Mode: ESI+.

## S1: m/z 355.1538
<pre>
91.055 (8) (C7H7+)
105.070 (8) (C8H9+)
107.049 (3)
115.055 (8) (C9H7+)
117.070 (7) (C9H9+)
119.086 (7) (C9H11+)
123.044 (4)
124.052 (3)
128.062 (3)
129.070 (6) (C10H9+)
131.049 (3)
132.057 (6)
133.065 (7) (C9H9O+)
141.070 (14) (C11H9+)
145.065 (3)
147.080 (19) (C10H11O+)
160.052 (5)
161.060 (11) (C10H9O2+ (loss of C11H14O3))
167.070 (54) (C9H11O3+ (loss of C12H12O2))
169.065 (20) (C12H9O+ (loss of C9H14O4))
175.075 (100) (C11H11O2+ (loss of C10H12O3))
187.075 (3)
189.091 (4) (C12H13O2+ (loss of C9H10O3))
191.070 (4) (C11H11O3+ (loss of C10H12O2))
193.086 (29) (C11H13O3+ (loss of C10H10O2))
201.091 (7) (C13H13O2+ (loss of C8H10O3))
323.125 (3)
355.153 (24) (precursor)
</pre>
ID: The ion is C21H23O5+. Collision energy 27.5.

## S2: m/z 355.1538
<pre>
91.055 (8) (C7H7+)
105.070 (8) (C8H9+)
107.049 (3)
115.055 (8) (C9H7+)
117.070 (7) (C9H9+)
119.086 (7) (C9H11+)
123.044 (4)
124.052 (3)
128.062 (3)
129.070 (6) (C10H9+)
131.049 (3)
132.057 (6)
133.065 (7) (C9H9O+)
141.070 (14) (C11H9+)
145.065 (3)
147.080 (19) (C10H11O+)
160.052 (5)
161.060 (11) (C10H9O2+ (loss of C11H14O3))
167.070 (54) (C9H11O3+ (loss of C12H12O2))
169.065 (20) (C12H9O+ (loss of C9H14O4))
175.075 (100) (C11H11O2+ (loss of C10H12O3))
187.075 (3)
189.091 (4) (C12H13O2+ (loss of C9H10O3))
191.070 (4) (C11H11O3+ (loss of C10H12O2))
193.086 (29) (C11H13O3+ (loss of C10H10O2))
201.091 (7) (C13H13O2+ (loss of C8H10O3))
323.125 (3)
355.153 (24) (precursor)
</pre>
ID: The ion is C21H23O5+. Collision energy 27.5.

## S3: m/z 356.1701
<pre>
81.034 (5) (C5H5O+)
81.071 (4)
91.055 (6) (C7H7+)
93.070 (3)
105.070 (9) (C8H9+)
119.086 (5) (C9H11+)
123.044 (3)
129.070 (5) (C10H9+)
131.086 (5) (C10H11+)
137.023 (25) (C7H5O3+)
142.078 (3)
143.086 (18) (C11H11+)
145.101 (9) (C11H13+)
147.044 (3)
147.117 (5) (C11H15+)
156.093 (8)
163.039 (3)
163.112 (7) (C11H15O+ (loss of C6H11NO6))
171.117 (51) (C13H15+ (loss of C4H11NO7))
173.133 (5) (C13H17+ (loss of C4H9NO7))
189.128 (3)
199.112 (8) (C14H15O+ (loss of C3H11NO6))
211.076 (5) (C14H11O2+ (loss of C3H15NO5))
217.122 (100) (C14H17O2+ (loss of C3H9NO5))
229.086 (4) (C14H13O3+ (loss of C3H13NO4))
235.133 (5) (C14H19O3+ (loss of C3H7NO4))
321.109 (4)
339.119 (3)
</pre>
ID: Ion C17H26NO7+, likely [M+NH4]+ of C17H22O7; structure open. Collision energy 27.5.

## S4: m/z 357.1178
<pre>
91.055 (2)
122.036 (5)
137.060 (100) (C8H9O2+)
163.076 (2)
181.086 (2)
</pre>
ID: The ion is C16H21O9+. Collision energy 27.5.

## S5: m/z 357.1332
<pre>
67.055 (4) (C5H7+)
81.034 (10) (C5H5O+)
91.055 (7) (C7H7+)
119.049 (7) (C8H7O+)
123.044 (9) (C7H7O2+)
137.023 (100) (C7H5O3+)
137.059 (8) (C8H9O2+)
147.044 (10) (C9H7O2+)
155.034 (6) (C7H7O4+)
155.086 (4) (C12H11+)
163.039 (15) (C9H7O3+ (loss of C11H14O3))
172.120 (6)
175.039 (5) (C10H7O3+ (loss of C10H14O3))
183.081 (8) (C13H11O+ (loss of C7H10O5))
187.040 (9) (C11H7O3+ (loss of C9H14O3))
187.076 (6) (C12H11O2+ (loss of C8H10O4))
201.091 (5) (C13H13O2+ (loss of C7H8O4))
211.075 (16) (C14H11O2+ (loss of C6H10O4))
218.126 (15)
229.086 (18) (C14H13O3+ (loss of C6H8O3))
243.066 (6) (C14H11O4+ (loss of C6H10O2))
247.096 (10) (C14H15O4+ (loss of C6H6O2))
267.066 (6) (C16H11O4+ (loss of C4H10O2))
285.074 (7)
303.101 (5) (C20H15O3+ (loss of 3 H2O))
321.112 (28) (C20H17O4+ (loss of 2 H2O))
339.123 (17) (C20H19O5+ (loss of H2O))
357.133 (89) (precursor)
</pre>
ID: The ion is C20H21O6+. Collision energy 27.5.

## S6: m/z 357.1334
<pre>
56.966 (5)
59.050 (5) (C3H7O+)
67.055 (5) (C5H7+)
69.034 (7) (C4H5O+)
81.034 (13) (C5H5O+)
81.070 (9) (C6H9+)
85.029 (5) (C4H5O2+)
91.055 (7) (C7H7+)
93.070 (6) (C7H9+)
97.029 (5) (C5H5O2+)
105.070 (5) (C8H9+)
109.029 (7) (C6H5O2+)
127.039 (7) (C6H7O3+)
137.023 (94) (C7H5O3+)
137.059 (10) (C8H9O2+)
147.045 (5) (C9H7O2+)
155.034 (15) (C7H7O4+)
163.039 (10) (C9H7O3+ (loss of C11H14O3))
177.055 (5) (C10H9O3+ (loss of C10H12O3))
183.080 (5) (C13H11O+ (loss of C7H10O5))
187.076 (7) (C12H11O2+ (loss of C8H10O4))
211.075 (6) (C14H11O2+ (loss of C6H10O4))
229.086 (9) (C14H13O3+ (loss of C6H8O3))
285.101 (7)
297.112 (12) (C18H17O4+ (loss of C2H4O2))
339.123 (100) (C20H19O5+ (loss of H2O))
340.126 (5)
357.133 (8) (precursor)
</pre>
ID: The ion is C20H21O6+. Collision energy 27.5.

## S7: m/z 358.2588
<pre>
56.966 (18)
57.034 (14) (C3H5O+)
61.029 (10) (C2H5O2+)
67.055 (32) (C5H7+)
69.034 (11) (C4H5O+)
69.071 (21) (C5H9+)
71.050 (18) (C4H7O+)
79.055 (35) (C6H7+)
81.034 (14) (C5H5O+)
81.070 (27) (C6H9+)
85.029 (11) (C4H5O2+)
85.065 (10) (C5H9O+)
91.055 (23) (C7H7+)
93.070 (26) (C7H9+)
95.050 (16) (C6H7O+)
95.086 (26) (C7H11+)
97.065 (100) (C6H9O+)
105.070 (16) (C8H9+)
107.086 (15) (C8H11+)
115.076 (10) (C6H11O2+)
117.070 (9) (C9H9+)
119.085 (10) (C9H11+)
121.101 (13) (C9H13+)
133.102 (13) (C10H13+)
135.081 (9) (C9H11O+)
145.101 (10) (C11H13+)
218.760 (8)
269.104 (11)
</pre>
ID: Ion C19H36NO5+, likely [M+NH4]+ of C19H32O5; structure open. Collision energy 27.5.

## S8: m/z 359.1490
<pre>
65.039 (33) (C5H5+)
81.071 (18) (C6H9+)
91.055 (100) (C7H7+)
93.034 (28) (C6H5O+)
121.029 (14) (C7H5O2+)
137.060 (15) (C8H9O2+)
167.071 (13) (C9H11O3+ (loss of C11H12O3))
181.050 (25) (C9H9O4+ (loss of C11H14O2))
195.081 (12) (C14H11O+ (loss of C6H12O5))
223.076 (13) (C15H11O2+ (loss of C5H12O4))
239.070 (17) (C15H11O3+ (loss of C5H12O3))
240.078 (20) (C15H12O3+•)
253.086 (37) (C16H13O3+ (loss of C4H10O3))
257.081 (34) (C15H13O4+ (loss of C5H10O2))
267.102 (14) (C17H15O3+ (loss of C3H8O3))
269.081 (28) (C16H13O4+ (loss of C4H10O2))
281.081 (15) (C17H13O4+ (loss of C3H10O2))
283.097 (20) (C17H15O4+ (loss of C3H8O2))
299.128 (16) (C18H19O4+ (loss of C2H4O2))
300.099 (22) (C17H16O5+•)
311.092 (31) (C18H15O5+ (loss of C2H8O))
313.107 (92) (C18H17O5+ (loss of C2H6O))
313.144 (58) (C19H21O4+ (loss of CH2O2))
323.091 (50)
327.123 (63) (C19H19O5+ (loss of CH4O))
331.154 (22) (C19H23O5+ (loss of CO))
341.139 (53) (C20H21O5+ (loss of H2O))
359.150 (96) (precursor)
</pre>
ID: The ion is C20H23O6+. Collision energy 27.5.
Structure candidates for C20H22O6 [M+H]+, most likely first: COc1cc(-c2cc3cc(CCCO)cc(OC)c3o2)cc(OC)c1O (0.08); Bipolarol B, COc1cc(C)c2c3c(c(O)c4c2c1C(C)(O)C4=O)C(C)(C)C(C)(O)O3 (0.04); none of these (0.88)

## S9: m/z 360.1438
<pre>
70.066 (5) (C4H8N+)
72.081 (3)
85.029 (5) (C4H5O2+)
91.055 (3)
95.050 (3)
119.049 (2)
121.065 (3)
123.044 (43) (C7H7O2+)
135.080 (3)
137.060 (3)
145.065 (3)
147.044 (8) (C9H7O2+)
149.060 (3)
163.075 (19) (C10H11O2+ (loss of C9H11NO4))
165.054 (4) (C9H9O3+ (loss of C10H13NO3))
173.060 (7) (C11H9O2+ (loss of C8H13NO4))
179.070 (5) (C10H11O3+ (loss of C9H11NO3))
179.118 (5)
180.122 (7)
190.086 (11) (C11H12NO2+ (loss of C8H10O4))
191.070 (59) (C11H11O3+ (loss of C8H11NO3))
197.128 (3)
198.132 (4)
203.070 (3)
208.097 (100) (C11H14NO3+ (loss of C8H8O3))
325.106 (6) (C19H17O5+ (loss of H2O + NH3))
342.134 (5) (C19H20NO5+ (loss of H2O))
360.144 (28) (precursor)
</pre>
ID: The ion is C19H22NO6+. Collision energy 27.5.

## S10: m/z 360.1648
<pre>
70.066 (7)
85.029 (6) (C4H5O2+)
91.055 (3)
97.029 (3)
107.086 (2)
117.070 (2)
119.049 (2)
123.044 (100) (C7H7O2+)
124.048 (2)
135.081 (3)
137.060 (2)
145.065 (3)
147.044 (3)
163.075 (33) (C10H11O2+ (loss of C6H15NO6))
173.060 (2)
179.071 (2)
181.086 (6) (C10H13O3+ (loss of C6H13NO5))
190.086 (4) (C11H12NO2+ (loss of C5H14O6))
191.070 (22) (C11H11O3+ (loss of C5H15NO5))
208.097 (37) (C11H14NO3+ (loss of C5H12O5))
222.186 (2)
325.106 (2)
</pre>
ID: The ion is C16H26NO8+. Collision energy 27.5.

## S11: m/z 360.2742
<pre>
53.039 (20) (C4H5+)
55.055 (50) (C4H7+)
56.966 (16)
67.055 (88) (C5H7+)
69.071 (31) (C5H9+)
71.050 (87) (C4H7O+)
79.055 (78) (C6H7+)
81.071 (61) (C6H9+)
83.086 (21) (C6H11+)
85.029 (17) (C4H5O2+)
85.065 (18) (C5H9O+)
91.055 (50) (C7H7+)
93.071 (100) (C7H9+)
95.050 (19) (C6H7O+)
95.086 (32) (C7H11+)
97.066 (19) (C6H9O+)
97.102 (30) (C7H13+)
105.070 (44) (C8H9+)
107.086 (73) (C8H11+)
109.102 (71) (C8H13+)
119.086 (18) (C9H11+)
121.101 (94) (C9H13+)
125.096 (34) (C8H13O+)
133.101 (19) (C10H13+)
153.127 (50) (C10H17O+)
173.117 (87) (C9H17O3+ (loss of C10H21NO2))
189.112 (39) (C9H17O4+ (loss of C10H21NO))
275.200 (40) (C18H27O2+ (loss of CH11NO3))
</pre>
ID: Ion C19H38NO5+, likely [M+NH4]+ of C19H34O5; structure open. Collision energy 27.5.

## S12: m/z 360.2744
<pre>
55.019 (7) (C3H3O+)
55.055 (27) (C4H7+)
67.055 (75) (C5H7+)
69.071 (16) (C5H9+)
71.050 (6) (C4H7O+)
79.055 (22) (C6H7+)
81.071 (29) (C6H9+)
83.086 (14) (C6H11+)
91.055 (19) (C7H7+)
93.070 (19) (C7H9+)
95.086 (20) (C7H11+)
97.102 (22) (C7H13+)
105.071 (18) (C8H9+)
107.086 (33) (C8H11+)
109.102 (80) (C8H13+)
119.086 (13) (C9H11+)
121.101 (8) (C9H13+)
125.097 (23) (C8H13O+)
131.086 (8) (C10H11+)
133.101 (8) (C10H13+)
145.101 (12) (C11H13+)
147.117 (11) (C11H15+)
155.106 (12) (C9H15O2+)
173.118 (100) (C9H17O3+ (loss of C10H21NO2))
187.133 (54) (C10H19O3+ (loss of C9H19NO2))
203.128 (15) (C10H19O4+ (loss of C9H19NO))
275.201 (28) (C18H27O2+ (loss of CH11NO3))
289.215 (7)
</pre>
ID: Ion C19H38NO5+, likely [M+NH4]+ of C19H34O5; structure open. Collision energy 27.5.

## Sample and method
Organism listed for the study: Wisteria sinensis
Instrument: Q Exactive
Project: Reference metabolome of Wisteria sinensis, several tissues, redundant spectra removed
